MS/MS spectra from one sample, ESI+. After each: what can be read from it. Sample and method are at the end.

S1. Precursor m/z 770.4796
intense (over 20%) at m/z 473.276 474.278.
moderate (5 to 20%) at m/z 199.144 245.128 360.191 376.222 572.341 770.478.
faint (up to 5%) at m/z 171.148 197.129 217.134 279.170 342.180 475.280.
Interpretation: Likely formula C40H63N7O8 ([M+H]+, ion C40H64N7O8+). Likely class: Polypeptides. (p = 0.96). Eluted at 4.3 min.
Chance of each structure for C40H63N7O8 [M+H]+: CC(C)CC(NC(=O)C(Cc1ccccc1)NC(=O)C1CCCN1C(=O)C1CCCN1C(=O)C(NC(=O)C(NC(=O)C(N)C(C)C)C(C)C)C(C)C)C(=O)O (in silico) 0.15; not listed 0.85

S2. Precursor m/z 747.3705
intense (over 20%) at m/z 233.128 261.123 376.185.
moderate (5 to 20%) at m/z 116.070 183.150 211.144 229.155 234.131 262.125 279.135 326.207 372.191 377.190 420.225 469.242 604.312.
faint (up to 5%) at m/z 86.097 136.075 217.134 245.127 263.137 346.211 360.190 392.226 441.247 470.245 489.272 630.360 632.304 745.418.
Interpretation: Likely formula C39H50N6O9 ([M+H]+, ion C39H51N6O9+). Likely class: Polypeptides. (p = 0.94). Eluted at 4.3 min.

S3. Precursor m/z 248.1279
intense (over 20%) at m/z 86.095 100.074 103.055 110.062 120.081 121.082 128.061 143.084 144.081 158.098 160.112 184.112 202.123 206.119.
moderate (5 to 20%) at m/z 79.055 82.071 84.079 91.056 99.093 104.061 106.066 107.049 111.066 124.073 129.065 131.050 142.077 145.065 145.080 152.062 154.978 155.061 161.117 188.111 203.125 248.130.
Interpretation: Likely formula C14H17NO3 ([M+H]+, ion C14H18NO3+). Likely class: Carboxylic acids and derivatives. (p = 0.88). Eluted at 4.4 min.
Chance of each structure for C14H17NO3 [M+H]+: 2-(4-oxopent-2-en-2-ylamino)-3-phenylpropanoic acid, CC(=O)C=C(C)NC(Cc1ccccc1)C(=O)O 0.10; not listed 0.90

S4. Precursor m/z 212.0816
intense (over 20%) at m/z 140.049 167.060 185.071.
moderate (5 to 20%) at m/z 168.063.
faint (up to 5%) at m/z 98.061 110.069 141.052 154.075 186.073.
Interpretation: Likely formula C12H9N3O ([M+H]+, ion C12H10N3O+). (p = 0.98). Eluted at 4.5 min.
Chance of each structure for C12H9N3O [M+H]+: 9H-Pyrido[3,4-b]indole-1-carboxamide, NC(=O)c1nccc2c1[nH]c1ccccc12 0.32; 9H-pyrido[3,4-b]indole-3-carboxamide, NC(=O)c1cc2c(cn1)[nH]c1ccccc12 0.11; 1H-indeno[1,2-b]pyrazine-2-carboxamide, NC(=O)c1cnc2c3ccccc3cc-2[nH]1 0.05; not listed 0.52

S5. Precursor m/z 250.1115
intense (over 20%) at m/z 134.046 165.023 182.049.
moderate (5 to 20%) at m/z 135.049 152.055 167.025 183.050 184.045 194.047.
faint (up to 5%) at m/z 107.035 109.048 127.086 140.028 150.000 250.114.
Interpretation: Likely formula C11H15N5S ([M+H]+, ion C11H16N5S+). Likely class: Imidazopyrimidines. (p = 0.96). Eluted at 4.6 min.
Chance of each structure for C11H15N5S [M+H]+: N-(3-methylbut-2-enyl)-2-methylsulfanyl-7H-purin-6-amine, CSc1nc(NCC=C(C)C)c2[nH]cnc2n1 0.34; not listed 0.66

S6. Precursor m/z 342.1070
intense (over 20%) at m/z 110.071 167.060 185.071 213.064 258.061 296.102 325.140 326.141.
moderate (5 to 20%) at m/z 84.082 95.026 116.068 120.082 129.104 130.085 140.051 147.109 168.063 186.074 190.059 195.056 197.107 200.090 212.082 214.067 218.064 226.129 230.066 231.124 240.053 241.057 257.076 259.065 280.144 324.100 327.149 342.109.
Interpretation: Likely formula C17H15N3O5 ([M+H]+, ion C17H16N3O5+). Likely class: Carboxylic acids and derivatives. (p = 0.91). Eluted at 4.6 min.
Chance of each structure for C17H15N3O5 [M+H]+: O=C(O)CCC(NC(=O)c1cc2c(cn1)[nH]c1ccccc12)C(=O)O (in silico) 0.09; O=C(O)CCC(NC(=O)c1nccc2c1[nH]c1ccccc12)C(=O)O (in silico) 0.04; not listed 0.87

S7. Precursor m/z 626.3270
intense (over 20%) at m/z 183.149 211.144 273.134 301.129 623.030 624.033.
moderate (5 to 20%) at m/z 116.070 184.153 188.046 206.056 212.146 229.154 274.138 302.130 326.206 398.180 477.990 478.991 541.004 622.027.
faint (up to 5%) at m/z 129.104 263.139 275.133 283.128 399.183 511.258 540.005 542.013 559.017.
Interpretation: Likely formula C31H43N7O7 ([M+H]+, ion C31H44N7O7+). (p = 0.94). Eluted at 4.7 min.

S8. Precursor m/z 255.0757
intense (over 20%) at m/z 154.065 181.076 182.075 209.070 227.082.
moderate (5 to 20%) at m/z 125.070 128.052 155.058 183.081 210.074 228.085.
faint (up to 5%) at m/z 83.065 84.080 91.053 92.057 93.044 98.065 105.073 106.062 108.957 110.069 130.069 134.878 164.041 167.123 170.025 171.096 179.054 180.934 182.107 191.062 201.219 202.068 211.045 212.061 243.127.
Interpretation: Likely formula C14H10N2O3 ([M+H]+, ion C14H11N2O3+). (p = 0.94). Eluted at 4.7 min.
Chance of each structure for C14H10N2O3 [M+H]+: 9H-Pyrido(3,4-b)indole-3-carboxylic acid, 1-acetyl-, CC(=O)c1nc(C(=O)O)cc2c1[nH]c1ccccc12 0.15; O=C(O)c1cc2c([nH]c3ccccc32)c(C=CO)n1 (in silico) 0.10; not listed 0.75

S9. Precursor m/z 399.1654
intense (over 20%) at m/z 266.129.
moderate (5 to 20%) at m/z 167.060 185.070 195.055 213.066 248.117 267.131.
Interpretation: Likely formula C20H22N4O5 ([M+H]+, ion C20H23N4O5+). (p = 0.99). Eluted at 4.9 min.
Chance of each structure for C20H22N4O5 [M+H]+: CC(C)C(NC(=O)c1cc2c(cn1)[nH]c1ccccc12)C(=O)NC(CO)C(=O)O (in silico) 0.20; not listed 0.80

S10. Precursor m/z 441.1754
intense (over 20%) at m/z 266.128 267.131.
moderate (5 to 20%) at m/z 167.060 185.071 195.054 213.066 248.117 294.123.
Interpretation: Likely formula C22H24N4O6 ([M+H]+, ion C22H25N4O6+). Likely class: Carboxylic acids and derivatives. (p = 0.98). Eluted at 5.0 min.
Chance of each structure for C22H24N4O6 [M+H]+: CC(C)C(NC(=O)c1cc2c(cn1)[nH]c1ccccc12)C(=O)NC(CCC(=O)O)C(=O)O (in silico) 0.22; not listed 0.78

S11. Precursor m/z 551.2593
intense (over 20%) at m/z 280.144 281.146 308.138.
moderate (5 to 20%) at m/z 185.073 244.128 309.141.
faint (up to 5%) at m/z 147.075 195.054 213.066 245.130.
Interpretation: Likely formula C28H34N6O6 ([M+H]+, ion C28H35N6O6+). Likely class: Carboxylic acids and derivatives. (p = 0.95). Eluted at 5.1 min.

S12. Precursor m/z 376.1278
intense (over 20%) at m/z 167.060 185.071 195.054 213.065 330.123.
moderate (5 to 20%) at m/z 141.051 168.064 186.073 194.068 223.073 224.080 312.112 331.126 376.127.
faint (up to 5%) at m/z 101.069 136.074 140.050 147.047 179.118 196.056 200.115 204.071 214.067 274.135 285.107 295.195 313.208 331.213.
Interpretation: Likely formula C21H17N3O4 ([M+H]+, ion C21H18N3O4+). (p = 0.97). Eluted at 5.2 min.
Chance of each structure for C21H17N3O4 [M+H]+: O=C(NC(Cc1ccc(O)cc1)C(=O)O)c1cc2c(cn1)[nH]c1ccccc12 0.17; O=C(NC(Cc1ccc(O)cc1)C(=O)O)c1nccc2c1[nH]c1ccccc12 (in silico) 0.16; not listed 0.67

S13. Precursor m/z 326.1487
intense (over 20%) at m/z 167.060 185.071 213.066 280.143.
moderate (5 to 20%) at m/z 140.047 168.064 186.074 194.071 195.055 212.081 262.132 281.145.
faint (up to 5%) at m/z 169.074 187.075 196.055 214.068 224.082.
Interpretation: Likely formula C18H19N3O3 ([M+H]+, ion C18H20N3O3+). (p = 0.99). Eluted at 6.0 min.
Chance of each structure for C18H19N3O3 [M+H]+: CCC(C)C(NC(=O)c1cc2c(cn1)[nH]c1ccccc12)C(=O)O 0.12; CCC(C)C(NC(=O)c1nccc2c1[nH]c1ccccc12)C(=O)O (in silico) 0.09; CC(C)CC(NC(=O)c1cc2c(cn1)[nH]c1ccccc12)C(=O)O 0.05; not listed 0.74

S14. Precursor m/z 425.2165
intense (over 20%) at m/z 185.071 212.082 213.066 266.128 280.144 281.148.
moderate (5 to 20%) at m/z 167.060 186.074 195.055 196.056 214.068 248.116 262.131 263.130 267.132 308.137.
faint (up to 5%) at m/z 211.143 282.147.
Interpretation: Likely formula C23H28N4O4 ([M+H]+, ion C23H29N4O4+). Likely class: Carboxylic acids and derivatives. (p = 0.98). Eluted at 6.1 min.
Chance of each structure for C23H28N4O4 [M+H]+: CC(C)CC(NC(=O)c1cc2c(cn1)[nH]c1ccccc12)C(=O)NC(C(=O)O)C(C)C 0.22; CCC(C)C(NC(=O)c1cc2c(cn1)[nH]c1ccccc12)C(=O)NC(C(=O)O)C(C)C 0.19; not listed 0.59

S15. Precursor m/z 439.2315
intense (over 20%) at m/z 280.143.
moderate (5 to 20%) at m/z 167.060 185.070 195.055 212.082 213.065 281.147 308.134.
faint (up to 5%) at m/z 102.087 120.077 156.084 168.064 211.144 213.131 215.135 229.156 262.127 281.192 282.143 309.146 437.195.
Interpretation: Likely formula C24H30N4O4 ([M+H]+, ion C24H31N4O4+). Likely class: Carboxylic acids and derivatives. (p = 0.94). Eluted at 6.4 min.

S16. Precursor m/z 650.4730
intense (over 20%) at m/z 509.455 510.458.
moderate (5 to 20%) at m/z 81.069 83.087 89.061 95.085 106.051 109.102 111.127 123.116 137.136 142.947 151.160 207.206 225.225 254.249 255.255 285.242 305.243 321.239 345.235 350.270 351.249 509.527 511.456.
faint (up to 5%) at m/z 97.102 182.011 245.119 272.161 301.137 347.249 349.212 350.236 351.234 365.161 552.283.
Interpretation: [M+H]+ of PE 29:0, C34H68NO8P (rule-based lipid annotation). Sum composition; the individual chains are not resolved. Eluted at 7.4 min.

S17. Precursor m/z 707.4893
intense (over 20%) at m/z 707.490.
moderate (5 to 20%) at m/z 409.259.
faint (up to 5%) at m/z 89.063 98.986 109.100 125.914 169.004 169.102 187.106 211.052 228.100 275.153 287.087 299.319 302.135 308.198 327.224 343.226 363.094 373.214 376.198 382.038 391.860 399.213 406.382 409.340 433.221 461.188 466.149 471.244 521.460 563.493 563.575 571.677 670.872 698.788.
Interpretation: Unassigned. Eluted at 7.5 min.

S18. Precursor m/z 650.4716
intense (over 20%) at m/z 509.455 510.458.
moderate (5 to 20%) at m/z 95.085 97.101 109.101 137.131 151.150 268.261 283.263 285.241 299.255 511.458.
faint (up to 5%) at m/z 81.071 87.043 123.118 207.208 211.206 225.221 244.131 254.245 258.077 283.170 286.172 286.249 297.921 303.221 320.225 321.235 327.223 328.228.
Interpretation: [M+H]+ of PE 29:0, C34H68NO8P (rule-based lipid annotation). Eluted at 7.8 min.

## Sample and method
Source given for the study: environmental samples
Acquired on: maXis
Preparation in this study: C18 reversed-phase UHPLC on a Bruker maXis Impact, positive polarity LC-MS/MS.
Material: bacterial isolate
Setting: cave
Data set: Cave Bacteria Metabolic Profiling
Keywords: Cave Bacteria
